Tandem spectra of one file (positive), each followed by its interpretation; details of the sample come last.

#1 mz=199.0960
81.0333 3 C5H5O+
93.0695 3
95.0487 10 C6H7O+
99.0436 83 C5H7O2+
105.0328 11 C7H5O+ (C3H10O3 lost)
111.0435 4 C6H7O2+ (C4H8O2 lost)
114.9156 2
115.0984 3
115.1124 4
121.0647 6 C8H9O+ (C2H6O3 lost)
125.0601 6 C7H9O2+ (C3H6O2 lost)
135.0799 28 C9H11O+ (CH2O2 + H2O lost)
139.0392 7 C7H7O3+ (C3H8O lost)
139.0749 29 C8H11O2+ (C2H4O2 lost)
153.0542 9 C8H9O3+ (C2H6O lost)
153.0905 12 C9H13O2+ (CH2O2 lost)
163.0749 52 C10H11O2+ (2 H2O lost)
164.8112 3
169.0643 3
171.0652 5 C8H11O4+ (C2H4 lost)
171.0805 8
181.0496 3
181.0854 54 C10H13O3+ (H2O lost)
193.0648 4
199.0961 100 precursor
Call: Likely formula C10H14O4 ([M+H]+, ion C10H15O4+). RT = 2.3 min.
Ranked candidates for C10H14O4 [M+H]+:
- 1-(2-methyl-5-oxooxolan-2-yl)pentane-1,4-dione, CC(=O)CCC(=O)C1(C)CCC(=O)O1: 0.20
- something else: 0.80

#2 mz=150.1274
91.0538 47 C7H7+ (C3H9N lost)
105.9630 3
116.9657 18
119.0851 72 C9H11+ (CH5N lost)
132.0440 10
139.9818 14
150.1273 100 precursor
Call: Ion formula C10H16N+; adduct and structure open. Class: Benzene and substituted derivatives. RT = 1.6 min

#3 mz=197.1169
56.9348 2
93.0690 2 C7H9+
95.0851 3 C7H11+
99.0434 3 C5H7O2+ (C6H10O lost)
107.0847 5 C8H11+ (C3H6O3 lost)
109.0640 5 C7H9O+ (C4H8O2 lost)
114.8792 2
123.0794 4 C8H11O+ (C3H6O2 lost)
125.0584 5
133.1003 7 C10H13+ (CH2O2 + H2O lost)
135.1164 19 C10H15+ (CH2O3 lost)
137.0587 7 C8H9O2+ (C3H8O lost)
137.0949 6 C9H13O+ (C2H4O2 lost)
144.9965 4
151.0388 8
151.0747 8 C9H11O2+ (C2H6O lost)
151.1105 4 C10H15O+ (CH2O2 lost)
153.0541 2
154.8735 2
155.0690 5
155.1050 5
161.0954 9 C11H13O+ (2 H2O lost)
169.1322 2
173.9919 2
179.0698 8
179.1061 51 C11H15O2+ (H2O lost)
188.8894 2
197.1157 100 precursor
Call: Formula C11H16O3, ion [M+H]+. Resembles Loliolide (CC1(C)CC(O)CC2(C)OC(=O)C=C12) but not peak for peak; possibly an isomer. RT = 0.8 min

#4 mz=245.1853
100.0749 1 C5H10NO+
100.1115 20 C6H14N+
117.1381 3 C6H17N2+
209.1641 12 C12H21N2O+ (2 H2O lost)
210.1484 3 C12H20NO2+ (H2O + NH3 lost)
227.1747 11 C12H23N2O2+ (H2O lost)
245.1851 100 precursor
Call: Likely formula C12H24N2O3 ([M+H]+, ion C12H25N2O3+). RT = 1.8 min.
Ranked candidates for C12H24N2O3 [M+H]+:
- 6-(6-aminohexylamino)-6-oxohexanoic acid, NCCCCCCNC(=O)CCCCC(=O)O (in silico): 0.22
- something else: 0.78

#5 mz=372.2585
89.0592 66 C4H9O2+
107.0696 5 C4H11O3+
133.0854 100 C6H13O3+
177.1115 26 C8H17O4+
239.1480 7 C10H23O6+
283.1748 7 C12H27O7+ (C4H11NO lost)
327.2003 39 C14H31O8+ (C2H7N lost)
Call: Likely formula C16H34O8 ([M+NH4]+, ion C16H38NO8+). Class: Organooxygen compounds. RT = 2.8 min.
Ranked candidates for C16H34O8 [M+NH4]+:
- CCOCCOCCOCCOCCOCCOCCOCCO: 0.20
- something else: 0.80

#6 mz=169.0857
99.0435 2 C5H7O2+ (C4H6O lost)
109.0643 5 C7H9O+ (C2H4O2 lost)
123.0800 6 C8H11O+ (CH2O2 lost)
127.0749 38 C7H11O2+ (C2H2O lost)
141.0906 12 C8H13O2+ (CO lost)
151.0749 20 C9H11O2+ (H2O lost)
169.0854 100 precursor
Call: Likely formula C9H12O3 ([M+H]+, ion C9H13O3+). RT = 2.6 min.
Ranked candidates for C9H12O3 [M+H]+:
- 3-methyl-4,7-dioxooct-2-enal, CC(=O)CCC(=O)C(C)=CC=O: 0.06
- 3-acetyl-4-methylhex-3-ene-2,5-dione, CC(=O)C(C)=C(C(C)=O)C(C)=O: 0.05
- 4-acetylhept-3-ene-2,6-dione, CC(=O)C=C(CC(C)=O)C(C)=O: 0.04
- CC(=O)C1=C(C)OC2OCCC12: 0.04
- something else: 0.81

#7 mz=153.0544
79.0541 2 C6H7+ (C2H2O3 lost)
81.0701 1
83.0495 2 C5H7O+ (C3H2O2 lost)
93.0699 3
95.0488 3 C6H7O+ (C2H2O2 lost)
97.0643 4 C6H9O+ (C2O2 lost)
107.0486 37 C7H7O+ (CH2O2 lost)
107.0849 6
109.0645 4 C7H9O+ (CO2 lost)
111.0437 12 C6H7O2+ (C2H2O lost)
111.0801 4
121.0281 1
125.0592 27 C7H9O2+ (CO lost)
125.0961 3
129.9782 2
135.0439 6 C8H7O2+ (H2O lost)
135.0800 9
143.0699 10
153.0545 100 precursor
Call: Ion formula C8H9O3+; adduct and structure open. RT = 1.9 min

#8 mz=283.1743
89.0592 100 C4H9O2+ (piece *CCOCCO)
107.0697 9
133.0854 74 C6H13O3+ (piece *CCOCCOCCO)
151.0961 4 C6H15O4+ (piece *OCCOCCOCCO)
177.1114 13 C8H17O4+ (piece *CCOCCOCCOCCO)
193.0832 3
195.1224 3 C8H19O5+ (piece *OCCOCCOCCOCCO)
237.0732 5
239.0887 4
239.1480 4 C10H23O6+ (C2H4O lost)
265.0664 5
265.1038 6
283.1734 7 precursor
Call: [M+H]+ of Hexaethylene glycol (C12H26O7); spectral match. OCCOCCOCCOCCOCCOCCO Isomers are not excluded. RT = 2.4 min

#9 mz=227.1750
100.1116 64 C6H14N+
209.1642 42 C12H21N2O+ (H2O lost)
227.1747 100 precursor
Call: Ion formula C12H23N2O2+; adduct and structure open. RT = 1.1 min

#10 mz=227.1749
96.0803 1 C6H10N+
100.1115 24 C6H14N+
114.0907 2 C6H12NO+
163.0753 1
167.0698 1
181.0850 1
191.0697 1
209.0788 1
209.1641 25 C12H21N2O+ (H2O lost)
227.1746 100 precursor
Call: Ion formula C12H23N2O2+; adduct and structure open. RT = 2.2 min

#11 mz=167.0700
62.9773 1
64.9627 1
65.9236 1
93.0694 4 C7H9+ (C2H2O3 lost)
97.0649 2 C6H9O+ (C3H2O2 lost)
99.0437 5
99.9175 1
107.0492 3 C7H7O+ (C2H4O2 lost)
107.0854 6
109.0649 2 C7H9O+ (C2H2O2 lost)
111.0440 2 C6H7O2+ (C3H4O lost)
111.0810 2 C7H11O+ (C2O2 lost)
116.9659 1
121.0645 21 C8H9O+ (CH2O2 lost)
121.1004 4
123.0807 2
125.0595 8 C7H9O2+ (C2H2O lost)
125.0962 2
135.0430 1 C8H7O2+ (CH4O lost)
139.0388 2 C7H7O3+ (C2H4 lost)
139.0752 10 C8H11O2+ (CO lost)
140.0344 1
143.9674 2
149.0593 16 C9H9O2+ (H2O lost)
149.0958 6
152.0621 1
165.0703 4
167.0710 100 precursor
Call: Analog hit: 3,4-dihydroxyphenylglycol | OCC(O)c1ccc(O)c(O)c1 | [M+H-H2O]+ | delta +14.0157 | +CH2. That gives C9H11O3+. Treat the relationship as a lead only. RT = 1.5 min

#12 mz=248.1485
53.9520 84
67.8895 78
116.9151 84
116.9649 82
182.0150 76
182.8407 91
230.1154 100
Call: No confident match or formula. RT = 1.6 min

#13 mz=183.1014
99.0443 5 C5H7O2+ (C5H8O lost)
105.0329 100 C7H5O+ (C3H10O2 lost)
123.0440 5 C7H7O2+ (C3H8O lost)
123.0804 6 C8H11O+ (C2H4O2 lost)
137.0592 4 C8H9O2+ (C2H6O lost)
137.0963 6 C9H13O+ (CH2O2 lost)
155.0339 3
155.0706 4 C8H11O3+ (C2H4 lost)
183.1017 26 precursor
Call: Likely formula C10H14O3 ([M+H]+, ion C10H15O3+). RT = 0.5 min

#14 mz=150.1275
91.0538 39 C7H7+ (C3H9N lost)
105.9624 6
119.0851 58 C9H11+ (CH5N lost)
150.1273 100 precursor
Call: Ion formula C10H16N+; adduct and structure open. RT = 0.7 min

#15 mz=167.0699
79.0540 1 C6H7+ (C3H4O3 lost)
83.0487 1 C5H7O+ (C4H4O2 lost)
93.0693 6 C7H9+ (C2H2O3 lost)
95.0487 2 C6H7O+ (C3H4O2 lost)
95.0848 1 C7H11+ (C2O3 lost)
97.0641 2 C6H9O+ (C3H2O2 lost)
99.0435 1
107.0483 3 C7H7O+ (C2H4O2 lost)
107.0853 3
109.0642 2 C7H9O+ (C2H2O2 lost)
111.0801 2 C7H11O+ (C2O2 lost)
114.8783 1
121.0643 17 C8H9O+ (CH2O2 lost)
121.1007 3
123.0435 3 C7H7O2+ (C2H4O lost)
123.0795 3
125.0594 11 C7H9O2+ (C2H2O lost)
135.0436 1 C8H7O2+ (CH4O lost)
139.0379 1 C7H7O3+ (C2H4 lost)
139.0748 14 C8H11O2+ (CO lost)
142.9668 1
149.0593 13 C9H9O2+ (H2O lost)
149.0957 3
149.1145 1
151.9913 1
159.0323 1
165.0686 2
167.0697 100 precursor
Call: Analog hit: 3,4-dihydroxyphenylglycol | OCC(O)c1ccc(O)c(O)c1 | [M+H-H2O]+ | delta +14.0157 | +CH2. Ion formula C9H11O3+. Most simply one more CH2 (methylated form or homolog), position undetermined. The link is tentative. RT = 2.1 min

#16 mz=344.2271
87.0436 4
89.0592 64 C4H9O2+ (piece *CCOCCO)
107.0696 8 C4H11O3+ (piece *OCCOCCO)
133.0853 100 C6H13O3+ (piece *CCOCCOCCO)
177.1113 20 C8H17O4+ (piece *CCOCCOCCOCCO)
239.1484 6 C10H23O6+ (piece *OCCOCCOCCOCCOCCO)
283.1732 4 C12H27O7+ (piece *OCCOCCOCCOCCOCCOCCO)
327.1996 28 C14H31O8+ (NH3 lost)
Call: Best structure, with high confidence: heptaethylene glycol, OCCOCCOCCOCCOCCOCCOCCO (C14H30O8, [M+NH4]+). RT = 2.9 min.
Ranked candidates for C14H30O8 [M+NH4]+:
- heptaethylene glycol, OCCOCCOCCOCCOCCOCCOCCO: 0.95
- something else: 0.05

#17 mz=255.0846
54.9841 1
57.9528 1
86.0852 1
99.0440 1 C5H7O2+
119.8836 1
135.0806 1 C9H11O+
144.1304 1
151.0374 1
151.0762 1
163.0752 2 C10H11O2+ (H5NaO4 lost)
167.0704 1 C9H11O3+ (CH5NaO3 lost)
177.0540 2 C10H9O3+ (H7NaO3 lost)
181.0483 2 C9H9O4+ (CH7NaO2 lost)
181.0855 1 C10H13O3+ (H3NaO3 lost)
191.0707 2
193.0844 3
195.0646 3 C10H11O4+ (H5NaO2 lost)
209.0790 4
211.0576 1 C8H12NaO5+ (C2H4O lost)
211.0950 1
213.0749 1 C10H13O5+ (H3NaO lost)
219.0655 1
219.1380 1
227.0358 1
227.0697 1
237.0730 17 C10H14NaO5+ (H2O lost)
237.1118 1
255.0831 100 precursor
Call: Likely formula C10H16O6 ([M+Na]+, ion C10H16NaO6+). RT = 2.4 min

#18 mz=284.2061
89.0592 36 C4H9O2+
107.0699 4
133.0855 63 C6H13O3+
151.0961 9 C6H15O4+
177.1117 12
195.1220 6 C8H19O5+ (C4H11NO lost)
239.1482 100 C10H23O6+ (C2H7N lost)
Call: Likely formula C12H26O6 ([M+NH4]+, ion C12H30NO6+). RT = 2.2 min.
Ranked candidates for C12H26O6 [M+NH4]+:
- 3,6,9,12,15-Pentaoxaheptadecan-1-ol, CCOCCOCCOCCOCCOCCO: 0.52
- something else: 0.48

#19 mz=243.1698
50.0310 3
65.0206 3
77.0527 4
98.0957 13 C6H12N+
99.0440 4 C5H7O2+
111.0801 4 C7H11O+
116.1059 7 C6H14NO+
139.9801 4
169.9974 4
172.9636 4
186.1225 3
189.0516 4
197.0419 7
207.1497 3
225.0721 6
225.1590 34 C12H21N2O2+ (H2O lost)
226.1430 55 C12H20NO3+ (NH3 lost)
243.1701 100 precursor
Call: Ion formula C12H23N2O3+; adduct and structure open. RT = 1.3 min

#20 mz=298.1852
52.9013 5
61.9817 5
69.9840 5
86.0257 5
87.0440 15 C4H7O2+
89.0593 27 C4H9O2+
103.0384 81 C4H7O3+
107.0703 9 C4H11O3+
121.0852 38 C5H13O3+
131.0697 51 C6H11O3+
133.0855 85 C6H13O3+
147.0652 18 C6H11O4+
151.0961 13 C6H15O4+
156.0980 6
207.1221 100 C9H19O5+ (C3H9NO2 lost)
235.1164 36 C10H19O6+ (C2H9NO lost)
236.0943 6
240.1591 15
253.1273 95 C10H21O7+ (C2H7N lost)
254.0699 8
262.1100 5
275.0189 9
280.0846 19
280.1194 12
280.1544 7
Call: Likely formula C12H24O7 ([M+NH4]+, ion C12H28NO7+). RT = 2.2 min.
Ranked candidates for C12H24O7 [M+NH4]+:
- CCOC(=O)COCCOCCOCCOCCO: 0.48
- something else: 0.52

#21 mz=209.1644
83.0852 4 C6H11+
100.1117 23 C6H14N+
110.0596 2 C6H8NO+ (C6H13N lost)
127.0863 5 C6H11N2O+ (C6H10 lost)
128.0703 3
139.0863 13 C7H11N2O+ (C5H10 lost)
149.0593 1
163.0750 1
209.1644 100 precursor
Call: Ion formula C12H21N2O+; adduct and structure open. RT = 2.5 min

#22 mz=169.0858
54.9264 2
67.0544 2 C5H7+
71.0133 2 C3H3O2+ (C6H10O lost)
81.0700 4 C6H9+ (C3H4O3 lost)
85.0285 2 C4H5O2+ (C5H8O lost)
93.0009 2
95.0494 4 C6H7O+ (C3H6O2 lost)
95.0854 6 C7H11+ (C2H2O3 lost)
99.0442 4 C5H7O2+ (C4H6O lost)
109.0284 4 C6H5O2+ (C3H8O lost)
109.0643 12 C7H9O+ (C2H4O2 lost)
110.1310 2
111.0438 8 C6H7O2+ (C3H6O lost)
122.9625 2
123.0439 6 C7H7O2+ (C2H6O lost)
123.0800 18 C8H11O+ (CH2O2 lost)
125.0602 3 C7H9O2+ (C2H4O lost)
127.0391 4 C6H7O3+ (C3H6 lost)
127.0750 12 C7H11O2+ (C2H2O lost)
141.0544 19 C7H9O3+ (C2H4 lost)
141.0906 9 C8H13O2+ (CO lost)
145.9979 6
151.0388 6
151.0752 22 C9H11O2+ (H2O lost)
158.2009 2
169.0862 100 precursor
Call: Likely formula C9H12O3 ([M+H]+, ion C9H13O3+). RT = 1.1 min

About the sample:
Source given for the study: environmental samples
Instrument: LTQ Orbitrap Elite
Study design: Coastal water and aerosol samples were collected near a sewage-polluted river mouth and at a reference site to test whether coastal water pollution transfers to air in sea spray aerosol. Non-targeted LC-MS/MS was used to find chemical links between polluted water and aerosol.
Sample: material: sea spray aerosol on filter
Title: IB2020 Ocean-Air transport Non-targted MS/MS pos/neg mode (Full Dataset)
